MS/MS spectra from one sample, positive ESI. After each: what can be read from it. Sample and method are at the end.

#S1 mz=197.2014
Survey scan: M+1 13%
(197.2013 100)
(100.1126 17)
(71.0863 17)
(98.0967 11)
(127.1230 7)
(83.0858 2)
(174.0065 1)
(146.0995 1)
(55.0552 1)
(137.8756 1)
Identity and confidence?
The ion is C12H25N2+. Confidence 0.99. RT = 3.6 min.
Peak assignments: 197.2013 C12H25N2+ (precursor) | 127.1230 C7H15N2+ (loss of C5H10) | 100.1126 C6H14N+ (loss of C6H11N) | 98.0967 C6H12N+ (loss of C6H13N) | 83.0858 C6H11+ | 71.0863 C5H11+ | 55.0552 C4H7+

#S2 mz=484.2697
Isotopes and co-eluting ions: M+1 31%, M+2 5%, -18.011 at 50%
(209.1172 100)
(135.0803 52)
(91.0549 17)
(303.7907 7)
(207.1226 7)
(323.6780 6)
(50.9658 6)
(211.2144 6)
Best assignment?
Ion C28H38NO6+, likely [M+NH4]+ of C28H34O6; structure open. Class: Benzene and substituted derivatives. Confidence 0.98. RT = 3.7 min.
Peak assignments: 209.1172 C12H17O3+ | 207.1226 C9H19O5+ | 135.0803 C9H11O+ | 91.0549 C7H7+
Candidates for C28H34O6 [M+NH4]+, with the chance of each: CC(C)(c1ccc(OCC(O)CO)cc1)c1ccc(OCC(O)COCc2ccccc2)cc1 (in silico): 0.22 | none of these: 0.78

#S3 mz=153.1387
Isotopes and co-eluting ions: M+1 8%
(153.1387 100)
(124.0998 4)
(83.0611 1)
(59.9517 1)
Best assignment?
The ion is C9H17N2+. Confidence 0.98. RT = 3.7 min.
Peak assignments: 153.1387 C9H17N2+ (precursor) | 83.0611 C4H7N2+ (loss of C5H10)

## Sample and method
Organism or sample type: Homo sapiens
Acquired on: Thermo Scientific Q Exactive Orbitrap
Sample metadata: material: cerebrospinal fluid; method: lipidomics positive mode; treatment: intracerebroventricular transplantation of allogeneic neural stem cells; time: 1 month after transplantation; clinical group: secondary progressive multiple sclerosis; time group: FU1
Project: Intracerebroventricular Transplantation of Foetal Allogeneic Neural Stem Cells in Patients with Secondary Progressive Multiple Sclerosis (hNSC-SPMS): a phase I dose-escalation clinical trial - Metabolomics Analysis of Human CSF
